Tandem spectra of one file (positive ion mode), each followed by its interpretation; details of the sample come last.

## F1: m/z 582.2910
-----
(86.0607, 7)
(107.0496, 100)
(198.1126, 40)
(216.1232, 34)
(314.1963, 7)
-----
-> Best ion formula, uncertain: C29H44NO11+. Energy setting: 27.5.
Annotated peaks: m/z 86.0607 C4H8NO+; m/z 107.0496 C7H7O+; m/z 198.1126 C10H16NO3+; m/z 216.1232 C10H18NO4+; m/z 314.1963 C16H28NO5+

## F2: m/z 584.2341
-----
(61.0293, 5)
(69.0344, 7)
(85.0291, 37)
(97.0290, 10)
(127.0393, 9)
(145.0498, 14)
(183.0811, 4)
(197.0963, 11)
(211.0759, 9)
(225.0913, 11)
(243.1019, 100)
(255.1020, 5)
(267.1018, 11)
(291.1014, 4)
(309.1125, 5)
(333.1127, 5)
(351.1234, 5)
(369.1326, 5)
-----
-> Likely formula C27H34O13 ([M+NH4]+, ion C27H38NO13+). Energy setting: 27.5.
Annotated peaks: m/z 61.0293 C2H5O2+; m/z 69.0344 C4H5O+; m/z 85.0291 C4H5O2+; m/z 97.0290 C5H5O2+; m/z 127.0393 C6H7O3+; m/z 145.0498 C6H9O4+; m/z 183.0811 C13H11O+; m/z 197.0963 C14H13O+; m/z 211.0759 C14H11O2+; m/z 225.0913 C15H13O2+; m/z 243.1019 C15H15O3+; m/z 255.1020 C16H15O3+; m/z 267.1018 C17H15O3+; m/z 309.1125 C19H17O4+

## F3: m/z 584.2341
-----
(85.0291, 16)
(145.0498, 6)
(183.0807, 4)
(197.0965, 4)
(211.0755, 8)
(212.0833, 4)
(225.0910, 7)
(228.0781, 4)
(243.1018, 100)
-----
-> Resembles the [M+NH4]+ spectrum of Gnetifolin K (COc1cc(C=Cc2cc(O)cc(OC3OC(CO)C(O)C(O)C3O)c2)ccc1OC1OC(CO)C(O)C(O)C1O, m/z 600.2287); the precursor differs by -O. So [M+NH4]+ of C27H34O13. The link is tentative. Energy setting: 27.5.
Annotated peaks: m/z 85.0291 C4H5O2+; m/z 145.0498 C6H9O4+; m/z 183.0807 C13H11O+; m/z 197.0965 C14H13O+; m/z 211.0755 C14H11O2+; m/z 243.1018 C15H15O3+

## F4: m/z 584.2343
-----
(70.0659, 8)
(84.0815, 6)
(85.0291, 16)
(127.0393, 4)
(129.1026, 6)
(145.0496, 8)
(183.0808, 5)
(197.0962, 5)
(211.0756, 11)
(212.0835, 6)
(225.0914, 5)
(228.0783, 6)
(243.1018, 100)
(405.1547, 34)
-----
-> The ion is C27H38NO13+. Energy setting: 27.5.
Annotated peaks: m/z 85.0291 C4H5O2+; m/z 127.0393 C6H7O3+; m/z 145.0496 C6H9O4+; m/z 183.0808 C13H11O+; m/z 197.0962 C14H13O+; m/z 211.0756 C14H11O2+; m/z 225.0914 C15H13O2+; m/z 243.1018 C15H15O3+; m/z 405.1547 C21H25O8+

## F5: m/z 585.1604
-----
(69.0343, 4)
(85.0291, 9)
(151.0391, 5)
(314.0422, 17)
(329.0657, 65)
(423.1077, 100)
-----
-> Likely formula C29H28O13 ([M+H]+, ion C29H29O13+). Energy setting: 27.5.
Annotated peaks: m/z 69.0343 C4H5O+; m/z 85.0291 C4H5O2+; m/z 151.0391 C8H7O3+; m/z 314.0422 C16H10O7+•; m/z 329.0657 C17H13O7+; m/z 423.1077 C23H19O8+

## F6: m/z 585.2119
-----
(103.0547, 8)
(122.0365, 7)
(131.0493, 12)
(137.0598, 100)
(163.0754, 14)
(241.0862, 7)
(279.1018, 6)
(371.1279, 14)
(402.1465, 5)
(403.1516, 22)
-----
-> Not annotated. Energy setting: 27.5.

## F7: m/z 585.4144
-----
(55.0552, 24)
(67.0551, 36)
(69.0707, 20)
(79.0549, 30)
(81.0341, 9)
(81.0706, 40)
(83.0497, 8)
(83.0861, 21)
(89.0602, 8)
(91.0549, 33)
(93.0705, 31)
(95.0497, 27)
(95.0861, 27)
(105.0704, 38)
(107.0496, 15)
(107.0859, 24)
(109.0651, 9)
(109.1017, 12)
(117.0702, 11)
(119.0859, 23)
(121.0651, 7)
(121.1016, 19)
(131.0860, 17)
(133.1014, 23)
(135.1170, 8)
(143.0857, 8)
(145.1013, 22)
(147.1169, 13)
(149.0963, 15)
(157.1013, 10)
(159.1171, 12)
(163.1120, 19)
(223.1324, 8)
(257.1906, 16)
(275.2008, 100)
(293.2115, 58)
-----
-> The ion is C36H57O6+. Energy setting: 27.5.
Annotated peaks: m/z 55.0552 C4H7+; m/z 67.0551 C5H7+; m/z 69.0707 C5H9+; m/z 79.0549 C6H7+; m/z 81.0341 C5H5O+; m/z 81.0706 C6H9+; m/z 83.0497 C5H7O+; m/z 83.0861 C6H11+; m/z 91.0549 C7H7+; m/z 93.0705 C7H9+; m/z 95.0497 C6H7O+; m/z 95.0861 C7H11+; m/z 105.0704 C8H9+; m/z 107.0496 C7H7O+; m/z 107.0859 C8H11+; m/z 109.0651 C7H9O+; m/z 109.1017 C8H13+; m/z 117.0702 C9H9+; m/z 119.0859 C9H11+; m/z 121.0651 C8H9O+; m/z 121.1016 C9H13+; m/z 131.0860 C10H11+; m/z 133.1014 C10H13+; m/z 135.1170 C10H15+; m/z 143.0857 C11H11+; m/z 145.1013 C11H13+; m/z 147.1169 C11H15+; m/z 149.0963 C10H13O+; m/z 157.1013 C12H13+; m/z 159.1171 C12H15+; m/z 163.1120 C11H15O+; m/z 257.1906 C18H25O+; m/z 275.2008 C18H27O2+; m/z 293.2115 C18H29O3+

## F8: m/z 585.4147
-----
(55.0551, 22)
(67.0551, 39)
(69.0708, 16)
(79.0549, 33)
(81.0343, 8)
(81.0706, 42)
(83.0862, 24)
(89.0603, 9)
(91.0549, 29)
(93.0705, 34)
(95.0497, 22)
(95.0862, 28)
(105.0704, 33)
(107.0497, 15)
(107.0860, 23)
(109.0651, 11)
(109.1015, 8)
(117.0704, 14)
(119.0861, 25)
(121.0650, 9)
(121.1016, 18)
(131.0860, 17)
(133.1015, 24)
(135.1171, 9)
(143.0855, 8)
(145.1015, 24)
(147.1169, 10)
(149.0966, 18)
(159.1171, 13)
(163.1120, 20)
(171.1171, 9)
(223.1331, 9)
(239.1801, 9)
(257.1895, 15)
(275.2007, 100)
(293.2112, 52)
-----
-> The ion is C36H57O6+. Energy setting: 27.5.
Annotated peaks: m/z 55.0551 C4H7+; m/z 67.0551 C5H7+; m/z 69.0708 C5H9+; m/z 79.0549 C6H7+; m/z 81.0343 C5H5O+; m/z 81.0706 C6H9+; m/z 83.0862 C6H11+; m/z 91.0549 C7H7+; m/z 93.0705 C7H9+; m/z 95.0497 C6H7O+; m/z 95.0862 C7H11+; m/z 105.0704 C8H9+; m/z 107.0497 C7H7O+; m/z 107.0860 C8H11+; m/z 109.0651 C7H9O+; m/z 109.1015 C8H13+; m/z 117.0704 C9H9+; m/z 119.0861 C9H11+; m/z 121.0650 C8H9O+; m/z 121.1016 C9H13+; m/z 131.0860 C10H11+; m/z 133.1015 C10H13+; m/z 135.1171 C10H15+; m/z 143.0855 C11H11+; m/z 145.1015 C11H13+; m/z 147.1169 C11H15+; m/z 149.0966 C10H13O+; m/z 159.1171 C12H15+; m/z 163.1120 C11H15O+; m/z 171.1171 C13H15+; m/z 223.1331 C13H19O3+; m/z 239.1801 C18H23+; m/z 275.2007 C18H27O2+; m/z 293.2112 C18H29O3+

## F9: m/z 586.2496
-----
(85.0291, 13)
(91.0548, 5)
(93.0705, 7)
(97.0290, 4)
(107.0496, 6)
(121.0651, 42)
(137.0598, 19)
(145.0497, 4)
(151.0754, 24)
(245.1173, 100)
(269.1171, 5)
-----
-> Likely formula C27H36O13 ([M+NH4]+, ion C27H40NO13+). Energy setting: 27.5.
Annotated peaks: m/z 85.0291 C4H5O2+; m/z 91.0548 C7H7+; m/z 93.0705 C7H9+; m/z 97.0290 C5H5O2+; m/z 107.0496 C7H7O+; m/z 121.0651 C8H9O+; m/z 137.0598 C8H9O2+; m/z 145.0497 C6H9O4+; m/z 151.0754 C9H11O2+; m/z 245.1173 C15H17O3+

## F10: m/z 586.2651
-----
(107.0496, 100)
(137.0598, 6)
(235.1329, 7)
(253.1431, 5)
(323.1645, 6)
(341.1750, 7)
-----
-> No annotation. Energy setting: 27.5.

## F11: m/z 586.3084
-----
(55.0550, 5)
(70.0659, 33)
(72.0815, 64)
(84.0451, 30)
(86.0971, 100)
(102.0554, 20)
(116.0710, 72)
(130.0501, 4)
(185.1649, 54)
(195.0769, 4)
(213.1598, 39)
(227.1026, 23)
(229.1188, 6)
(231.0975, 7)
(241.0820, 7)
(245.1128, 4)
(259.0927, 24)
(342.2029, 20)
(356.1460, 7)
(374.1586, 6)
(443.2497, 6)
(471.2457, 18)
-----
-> Likely formula C26H43N5O10 ([M+H]+, ion C26H44N5O10+). Class: Carboxylic acids and derivatives. Energy setting: 27.5.
Annotated peaks: m/z 55.0550 C4H7+; m/z 70.0659 C4H8N+; m/z 72.0815 C4H10N+; m/z 84.0451 C4H6NO+; m/z 86.0971 C5H12N+; m/z 102.0554 C4H8NO2+; m/z 116.0710 C5H10NO2+; m/z 130.0501 C5H8NO3+; m/z 185.1649 C10H21N2O+; m/z 195.0769 C9H11N2O3+; m/z 213.1598 C11H21N2O2+; m/z 227.1026 C10H15N2O4+; m/z 229.1188 C10H17N2O4+; m/z 231.0975 C9H15N2O5+; m/z 241.0820 C10H13N2O5+; m/z 259.0927 C10H15N2O6+; m/z 342.2029 C16H28N3O5+; m/z 356.1460 C15H22N3O7+; m/z 471.2457 C21H35N4O8+

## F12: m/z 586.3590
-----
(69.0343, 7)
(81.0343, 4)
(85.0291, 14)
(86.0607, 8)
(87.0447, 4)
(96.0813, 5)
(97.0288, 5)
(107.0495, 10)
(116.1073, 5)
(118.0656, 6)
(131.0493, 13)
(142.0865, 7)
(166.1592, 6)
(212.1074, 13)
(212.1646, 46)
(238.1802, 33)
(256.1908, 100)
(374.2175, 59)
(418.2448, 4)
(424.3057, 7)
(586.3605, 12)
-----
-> The ion is C30H52NO10+. Energy setting: 27.5.
Annotated peaks: m/z 69.0343 C4H5O+; m/z 81.0343 C5H5O+; m/z 85.0291 C4H5O2+; m/z 86.0607 C4H8NO+; m/z 87.0447 C4H7O2+; m/z 96.0813 C6H10N+; m/z 97.0288 C5H5O2+; m/z 107.0495 C7H7O+; m/z 116.1073 C6H14NO+; m/z 118.0656 C8H8N+; m/z 131.0493 C9H7O+; m/z 142.0865 C7H12NO2+; m/z 166.1592 C11H20N+; m/z 212.1074 C14H14NO+; m/z 212.1646 C12H22NO2+; m/z 238.1802 C14H24NO2+; m/z 256.1908 C14H26NO3+; m/z 374.2175 C18H32NO7+; m/z 418.2448 C20H36NO8+; m/z 586.3605 C30H52NO10+ precursor

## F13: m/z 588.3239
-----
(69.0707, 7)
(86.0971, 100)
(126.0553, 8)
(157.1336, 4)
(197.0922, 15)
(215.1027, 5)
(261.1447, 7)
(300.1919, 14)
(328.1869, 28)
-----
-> Likely formula C26H45N5O10 ([M+H]+, ion C26H46N5O10+). Energy setting: 27.5.
Annotated peaks: m/z 69.0707 C5H9+; m/z 86.0971 C5H12N+; m/z 126.0553 C6H8NO2+; m/z 157.1336 C8H17N2O+; m/z 197.0922 C9H13N2O3+; m/z 215.1027 C9H15N2O4+; m/z 261.1447 C11H21N2O5+; m/z 300.1919 C14H26N3O4+; m/z 328.1869 C15H26N3O5+
Possible structures for C26H45N5O10 [M+H]+ (probability): 0.15 CCC(C)C(NC(=O)C(C)NC(=O)C(NC(C)=O)C(C)O)C(=O)NC(C(=O)NC(CCC(=O)O)C(=O)O)C(C)CC (in silico); 0.85 something else

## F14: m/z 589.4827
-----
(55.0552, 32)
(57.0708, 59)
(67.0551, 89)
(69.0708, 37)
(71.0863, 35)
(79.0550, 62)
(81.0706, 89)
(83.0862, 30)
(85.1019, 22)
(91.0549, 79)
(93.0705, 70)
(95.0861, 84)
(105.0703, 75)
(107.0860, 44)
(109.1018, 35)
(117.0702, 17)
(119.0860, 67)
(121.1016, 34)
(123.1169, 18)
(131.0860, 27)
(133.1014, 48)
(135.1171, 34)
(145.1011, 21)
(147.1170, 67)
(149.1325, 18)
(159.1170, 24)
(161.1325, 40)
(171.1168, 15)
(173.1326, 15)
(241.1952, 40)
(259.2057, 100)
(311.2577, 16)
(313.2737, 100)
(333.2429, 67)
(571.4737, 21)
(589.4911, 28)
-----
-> Best formula C37H64O5 as [M+H]+; not identified further. Energy setting: 27.5.
Annotated peaks: m/z 55.0552 C4H7+; m/z 57.0708 C4H9+; m/z 67.0551 C5H7+; m/z 69.0708 C5H9+; m/z 71.0863 C5H11+; m/z 79.0550 C6H7+; m/z 81.0706 C6H9+; m/z 83.0862 C6H11+; m/z 85.1019 C6H13+; m/z 91.0549 C7H7+; m/z 93.0705 C7H9+; m/z 95.0861 C7H11+; m/z 105.0703 C8H9+; m/z 107.0860 C8H11+; m/z 109.1018 C8H13+; m/z 117.0702 C9H9+; m/z 119.0860 C9H11+; m/z 121.1016 C9H13+; m/z 123.1169 C9H15+; m/z 131.0860 C10H11+; m/z 133.1014 C10H13+; m/z 135.1171 C10H15+; m/z 145.1011 C11H13+; m/z 147.1170 C11H15+; m/z 149.1325 C11H17+; m/z 159.1170 C12H15+; m/z 161.1325 C12H17+; m/z 171.1168 C13H15+; m/z 173.1326 C13H17+; m/z 241.1952 C18H25+; m/z 259.2057 C18H27O+; m/z 313.2737 C19H37O3+; m/z 333.2429 C21H33O3+; m/z 571.4737 C37H63O4+; m/z 589.4911 C37H65O5+ precursor

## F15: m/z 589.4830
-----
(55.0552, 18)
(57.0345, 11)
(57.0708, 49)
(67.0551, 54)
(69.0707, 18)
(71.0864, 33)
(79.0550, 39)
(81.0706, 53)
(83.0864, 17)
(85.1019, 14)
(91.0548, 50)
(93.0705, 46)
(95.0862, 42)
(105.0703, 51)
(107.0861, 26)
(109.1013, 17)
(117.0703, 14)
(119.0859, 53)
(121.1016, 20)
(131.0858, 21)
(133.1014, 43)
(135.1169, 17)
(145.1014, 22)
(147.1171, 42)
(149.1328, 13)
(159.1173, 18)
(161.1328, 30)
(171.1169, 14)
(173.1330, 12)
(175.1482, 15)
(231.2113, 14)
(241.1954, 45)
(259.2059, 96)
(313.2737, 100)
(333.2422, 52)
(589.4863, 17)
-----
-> Likely formula C37H64O5 ([M+H]+, ion C37H65O5+). Class: Glycerolipids. Energy setting: 27.5.
Annotated peaks: m/z 55.0552 C4H7+; m/z 57.0345 C3H5O+; m/z 57.0708 C4H9+; m/z 67.0551 C5H7+; m/z 69.0707 C5H9+; m/z 71.0864 C5H11+; m/z 79.0550 C6H7+; m/z 81.0706 C6H9+; m/z 83.0864 C6H11+; m/z 85.1019 C6H13+; m/z 91.0548 C7H7+; m/z 93.0705 C7H9+; m/z 95.0862 C7H11+; m/z 105.0703 C8H9+; m/z 107.0861 C8H11+; m/z 109.1013 C8H13+; m/z 117.0703 C9H9+; m/z 119.0859 C9H11+; m/z 121.1016 C9H13+; m/z 131.0858 C10H11+; m/z 133.1014 C10H13+; m/z 135.1169 C10H15+; m/z 145.1014 C11H13+; m/z 147.1171 C11H15+; m/z 149.1328 C11H17+; m/z 159.1173 C12H15+; m/z 161.1328 C12H17+; m/z 171.1169 C13H15+; m/z 173.1330 C13H17+; m/z 175.1482 C13H19+; m/z 231.2113 C17H27+; m/z 241.1954 C18H25+; m/z 259.2059 C18H27O+; m/z 313.2737 C19H37O3+; m/z 589.4863 C37H65O5+ precursor

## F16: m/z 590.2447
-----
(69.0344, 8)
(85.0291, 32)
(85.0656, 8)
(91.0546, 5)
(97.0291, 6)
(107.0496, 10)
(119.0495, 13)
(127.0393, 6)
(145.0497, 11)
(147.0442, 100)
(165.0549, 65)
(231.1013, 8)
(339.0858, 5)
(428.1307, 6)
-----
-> Likely formula C26H36O14 ([M+NH4]+, ion C26H40NO14+). Energy setting: 27.5.
Annotated peaks: m/z 69.0344 C4H5O+; m/z 85.0291 C4H5O2+; m/z 85.0656 C5H9O+; m/z 91.0546 C7H7+; m/z 97.0291 C5H5O2+; m/z 107.0496 C7H7O+; m/z 119.0495 C8H7O+; m/z 127.0393 C6H7O3+; m/z 145.0497 C6H9O4+; m/z 147.0442 C9H7O2+; m/z 165.0549 C9H9O3+; m/z 231.1013 C14H15O3+

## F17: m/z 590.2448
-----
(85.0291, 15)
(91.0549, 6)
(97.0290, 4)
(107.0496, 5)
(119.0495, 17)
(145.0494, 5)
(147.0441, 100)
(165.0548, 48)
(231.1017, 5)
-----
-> Likely formula C26H36O14 ([M+NH4]+, ion C26H40NO14+). Energy setting: 27.5.
Annotated peaks: m/z 85.0291 C4H5O2+; m/z 91.0549 C7H7+; m/z 97.0290 C5H5O2+; m/z 107.0496 C7H7O+; m/z 119.0495 C8H7O+; m/z 145.0494 C6H9O4+; m/z 147.0441 C9H7O2+; m/z 165.0548 C9H9O3+; m/z 231.1017 C14H15O3+

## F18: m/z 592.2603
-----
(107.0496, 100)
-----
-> Best ion formula, uncertain: C26H42NO14+. Energy setting: 27.5.
Annotated peaks: m/z 107.0496 C7H7O+

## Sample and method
Organism listed for the study: Bletilla striata
Mass spectrometer: Q Exactive
Title: Reference metabolome of Bletilla striata, several tissues, redundant spectra removed
